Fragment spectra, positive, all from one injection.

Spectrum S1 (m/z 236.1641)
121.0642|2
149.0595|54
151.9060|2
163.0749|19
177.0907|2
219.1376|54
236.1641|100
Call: Composition C14H22NO2+; not identified further. Likely class: Tetrahydroisoquinolines. (p = 1.00). RT 6.5 min.
Peak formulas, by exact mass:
  149.0595 C9H9O2+ (C5H13N lost)
  163.0749 C10H11O2+ (C4H11N lost)
  177.0907 C11H13O2+ (C3H9N lost)
  219.1376 C14H19O2+ (NH3 lost)
  236.1641 C14H22NO2+ (precursor)

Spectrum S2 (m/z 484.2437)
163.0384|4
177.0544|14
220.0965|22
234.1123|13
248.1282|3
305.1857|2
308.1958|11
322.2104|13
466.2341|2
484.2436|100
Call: Composition C26H34N3O6+; not identified further. (p = 1.00). RT 6.5 min.
Peak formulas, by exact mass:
  163.0384 C9H7O3+
  177.0544 C10H9O3+
  220.0965 C12H14NO3+
  234.1123 C13H16NO3+
  248.1282 C14H18NO3+
  305.1857 C17H25N2O3+
  308.1958 C16H26N3O3+
  466.2341 C26H32N3O5+ (H2O lost)
  484.2436 C26H34N3O6+ (precursor)

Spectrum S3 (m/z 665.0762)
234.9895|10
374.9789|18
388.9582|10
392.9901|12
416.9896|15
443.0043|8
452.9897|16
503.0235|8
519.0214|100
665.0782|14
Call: Unknown. RT 6.5 min.

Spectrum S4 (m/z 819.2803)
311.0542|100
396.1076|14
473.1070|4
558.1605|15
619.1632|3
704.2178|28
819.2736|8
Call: Not annotated. RT 6.6 min.

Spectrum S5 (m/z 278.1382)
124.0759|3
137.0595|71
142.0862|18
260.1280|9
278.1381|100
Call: Likely formula C15H19NO4 ([M+H]+, ion C15H20NO4+). Likely class: Phenols. (p = 0.97). RT 6.6 min.
Peak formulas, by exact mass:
  124.0759 C7H10NO+
  137.0595 C8H9O2+
  142.0862 C7H12NO2+
  260.1280 C15H18NO3+ (H2O lost)
  278.1381 C15H20NO4+ (precursor)

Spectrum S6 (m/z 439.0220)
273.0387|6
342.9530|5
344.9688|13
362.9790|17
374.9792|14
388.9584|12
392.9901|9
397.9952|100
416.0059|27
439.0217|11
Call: No annotation. RT 6.7 min.

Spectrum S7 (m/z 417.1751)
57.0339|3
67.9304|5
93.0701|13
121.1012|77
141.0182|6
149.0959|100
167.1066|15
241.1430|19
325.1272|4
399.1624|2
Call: Composition C19H29O10+; not identified further. (p = 1.00). RT 6.8 min.
Peak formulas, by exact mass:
  93.0701 C7H9+
  121.1012 C9H13+
  141.0182 C6H5O4+
  149.0959 C10H13O+
  167.1066 C10H15O2+
  241.1430 C13H21O4+
  325.1272 C16H21O7+ (C3H8O3 lost)

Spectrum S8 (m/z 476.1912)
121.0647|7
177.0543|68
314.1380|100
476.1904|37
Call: Likely formula C24H29NO9 ([M+H]+, ion C24H30NO9+). Likely class: Organooxygen compounds. (p = 1.00). RT 6.8 min.
Candidates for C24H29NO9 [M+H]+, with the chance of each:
  COc1cc(C=CC(=O)NCCc2ccc(O)cc2)ccc1OC1OC(CO)C(O)C(O)C1O: 0.47
  N-feruloyl tyramine-4-O-glucoside, COc1cc(C=CC(=O)NCCc2ccc(OC3OC(CO)C(O)C(O)C3O)cc2)ccc1O: 0.30
  not listed: 0.23
Peak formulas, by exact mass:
  121.0647 C8H9O+
  177.0543 C10H9O3+
  314.1380 C18H20NO4+
  476.1904 C24H30NO9+ (precursor)

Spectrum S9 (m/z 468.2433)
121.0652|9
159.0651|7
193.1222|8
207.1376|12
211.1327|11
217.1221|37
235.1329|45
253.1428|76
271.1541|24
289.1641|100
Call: Likely formula C20H34O11 ([M+NH4]+, ion C20H38NO11+). (p = 0.92). RT 6.9 min.
Peak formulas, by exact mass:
  121.0652 C8H9O+
  159.0651 C7H11O4+
  193.1222 C12H17O2+
  207.1376 C13H19O2+
  211.1327 C12H19O3+
  217.1221 C14H17O2+
  235.1329 C14H19O3+
  253.1428 C14H21O4+
  271.1541 C14H23O5+
  289.1641 C14H25O6+

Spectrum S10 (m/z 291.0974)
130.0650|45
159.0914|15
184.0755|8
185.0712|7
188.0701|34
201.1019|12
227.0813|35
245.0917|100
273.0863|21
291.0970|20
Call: Tentative: Malonyltryptophan (C14H14N2O5, [M+H]+), C(Cc1c[nH]c2ccccc12)(NC(=O)CC(=O)O)C(=O)O, or a close isomer. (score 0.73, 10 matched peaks). RT 6.9 min.
Peak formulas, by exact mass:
  130.0650 C9H8N+
  159.0914 C10H11N2+
  188.0701 C11H10NO2+
  201.1019 C12H13N2O+ (C2H2O4 lost)
  227.0813 C13H11N2O2+ (CH2O2 + H2O lost)
  245.0917 C13H13N2O3+ (CH2O2 lost)
  273.0863 C14H13N2O4+ (H2O lost)
  291.0970 C14H15N2O5+ (precursor)

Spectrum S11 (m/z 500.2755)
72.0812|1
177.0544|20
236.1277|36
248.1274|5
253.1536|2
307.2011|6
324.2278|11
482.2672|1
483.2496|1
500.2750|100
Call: Likely formula C27H37N3O6 ([M+H]+, ion C27H38N3O6+). (p = 0.97). RT 6.9 min.
Candidates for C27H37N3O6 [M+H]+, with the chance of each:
  COc1cc(C=CC(=O)NCCCCNCCCNC(=O)CCc2ccc(O)c(OC)c2)ccc1O (in silico): 0.09
  COc1cc(C=CC(=O)N(CCCCN)CCCNC(=O)CCc2ccc(O)c(OC)c2)ccc1O (in silico): 0.05
  not listed: 0.86
Peak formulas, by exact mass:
  177.0544 C10H9O3+
  236.1277 C13H18NO3+
  248.1274 C14H18NO3+
  253.1536 C13H21N2O3+
  307.2011 C17H27N2O3+
  324.2278 C17H30N3O3+
  500.2750 C27H38N3O6+ (precursor)

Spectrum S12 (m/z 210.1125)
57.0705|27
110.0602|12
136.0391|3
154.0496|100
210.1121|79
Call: Likely formula C11H15NO3 ([M+H]+, ion C11H16NO3+). Likely class: Benzene and substituted derivatives. (p = 0.98). RT 7.0 min.
Peak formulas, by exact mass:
  57.0705 C4H9+
  110.0602 C6H8NO+
  154.0496 C7H8NO3+ (C4H8 lost)
  210.1121 C11H16NO3+ (precursor)

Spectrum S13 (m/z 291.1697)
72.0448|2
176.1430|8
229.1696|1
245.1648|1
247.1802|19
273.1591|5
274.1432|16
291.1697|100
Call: Likely formula C16H22N2O3 ([M+H]+, ion C16H23N2O3+). (p = 0.97). RT 7.0 min.
Peak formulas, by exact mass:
  72.0448 C3H6NO+
  176.1430 C12H18N+
  245.1648 C15H21N2O+ (CH2O2 lost)
  247.1802 C15H23N2O+ (CO2 lost)
  273.1591 C16H21N2O2+ (H2O lost)
  274.1432 C16H20NO3+ (NH3 lost)
  291.1697 C16H23N2O3+ (precursor)

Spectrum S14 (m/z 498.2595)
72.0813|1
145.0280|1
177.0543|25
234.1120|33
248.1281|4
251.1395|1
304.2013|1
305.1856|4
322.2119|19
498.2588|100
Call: [M+H]+, C27H35N3O6, COc1cc(C=CC(=O)NCCCCNCCCNC(=O)C=Cc2ccc(O)c(OC)c2)ccc1O, Di-feruloyl-spermidine [level 2]. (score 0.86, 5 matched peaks). RT 7.1 min.
Peak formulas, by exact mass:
  145.0280 C9H5O2+
  177.0543 C10H9O3+ feruloyl acylium
  234.1120 C13H16NO3+ from *CCCNC(=O)C=Cc1ccc(O)c(OC)c1
  305.1856 C17H25N2O3+
  322.2119 C17H28N3O3+
  498.2588 C27H36N3O6+ (precursor)

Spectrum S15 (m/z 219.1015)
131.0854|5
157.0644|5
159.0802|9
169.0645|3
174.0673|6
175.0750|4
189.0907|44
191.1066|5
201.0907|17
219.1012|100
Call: Composition C13H15O3+; not identified further. (p = 1.00). RT 7.1 min.
Peak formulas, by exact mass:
  131.0854 C10H11+ (C3H4O3 lost)
  157.0644 C11H9O+ (C2H6O2 lost)
  159.0802 C11H11O+ (C2H4O2 lost)
  169.0645 C12H9O+ (CH6O2 lost)
  174.0673 C11H10O2+•
  175.0750 C11H11O2+ (C2H4O lost)
  189.0907 C12H13O2+ (CH2O lost)
  191.1066 C12H15O2+ (CO lost)
  201.0907 C13H13O2+ (H2O lost)
  219.1012 C13H15O3+ (precursor)

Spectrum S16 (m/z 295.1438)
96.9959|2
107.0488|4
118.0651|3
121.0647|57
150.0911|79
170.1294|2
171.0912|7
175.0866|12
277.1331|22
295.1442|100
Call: Likely formula C18H18N2O2 ([M+H]+, ion C18H19N2O2+). (p = 0.90). RT 7.2 min.
Candidates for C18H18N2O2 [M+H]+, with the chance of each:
  O=C(CNCCc1ccc(O)cc1)c1c[nH]c2ccccc12 (in silico): 0.22
  not listed: 0.78
Peak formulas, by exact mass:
  107.0488 C7H7O+
  121.0647 C8H9O+
  150.0911 C9H12NO+
  171.0912 C11H11N2+
  175.0866 C10H11N2O+
  277.1331 C18H17N2O+ (H2O lost)
  295.1442 C18H19N2O2+ (precursor)

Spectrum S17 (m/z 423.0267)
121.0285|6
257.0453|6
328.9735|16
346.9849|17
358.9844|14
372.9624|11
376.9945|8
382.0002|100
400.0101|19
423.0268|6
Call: No annotation. RT 7.3 min.

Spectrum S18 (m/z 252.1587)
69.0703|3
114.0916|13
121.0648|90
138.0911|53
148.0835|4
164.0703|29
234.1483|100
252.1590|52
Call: Level 3: related to the [M+H]+ ion of 3-hydroxynonanoyl tyramine, CCCCCCC(O)CC(=O)NCCc1ccc(O)cc1, with -C3H6 (-42.0470 Da). (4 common, 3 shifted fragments) Formula C14H21NO3, [M+H]+. Suggests C3H6 fewer (shorter chain). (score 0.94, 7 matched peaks). RT 7.4 min.
Peak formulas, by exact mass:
  69.0703 C5H9+
  114.0916 C6H12NO+
  121.0648 C8H9O+
  138.0911 C8H12NO+
  164.0703 C9H10NO2+ (C5H12O lost)
  234.1483 C14H20NO2+ (H2O lost)
  252.1590 C14H22NO3+ (precursor)

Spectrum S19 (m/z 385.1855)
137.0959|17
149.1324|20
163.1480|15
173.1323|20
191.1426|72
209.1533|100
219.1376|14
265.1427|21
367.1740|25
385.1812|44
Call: Likely formula C19H28O8 ([M+H]+, ion C19H29O8+). (p = 0.82). RT 7.5 min.
Peak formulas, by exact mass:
  137.0959 C9H13O+
  149.1324 C11H17+
  163.1480 C12H19+
  173.1323 C13H17+
  191.1426 C13H19O+
  209.1533 C13H21O2+
  219.1376 C14H19O2+
  265.1427 C15H21O4+
  367.1740 C19H27O7+ (H2O lost)
  385.1812 C19H29O8+ (precursor)

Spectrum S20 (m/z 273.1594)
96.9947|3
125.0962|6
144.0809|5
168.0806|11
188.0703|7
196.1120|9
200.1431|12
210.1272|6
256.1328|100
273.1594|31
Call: Likely formula C16H20N2O2 ([M+H]+, ion C16H21N2O2+). (p = 0.87). RT 7.5 min.
Candidates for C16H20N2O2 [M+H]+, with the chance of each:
  CCCCC1NC(C(=O)O)Cc2c1[nH]c1ccccc21: 0.46
  CC(C)CC1NC(C(=O)O)Cc2c1[nH]c1ccccc21: 0.16
  not listed: 0.38
Peak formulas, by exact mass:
  125.0962 C8H13O+
  144.0809 C10H10N+
  168.0806 C12H10N+
  188.0703 C11H10NO2+ (C5H11N lost)
  196.1120 C14H14N+ (C2H7NO2 lost)
  200.1431 C14H18N+ (C2H3NO2 lost)
  210.1272 C15H16N+ (CH5NO2 lost)
  256.1328 C16H18NO2+ (NH3 lost)
  273.1594 C16H21N2O2+ (precursor)

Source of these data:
Organism or sample type: Solanum
MS platform: Q Exactive Plus
Preparation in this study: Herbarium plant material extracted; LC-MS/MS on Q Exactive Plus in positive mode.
Method: positive mode, Q Exactive Plus
Material: herbarium plant specimen
Title: RFA Herbarium Solanum samples 2018
Tags: Solanum, Herbarium
MassIVE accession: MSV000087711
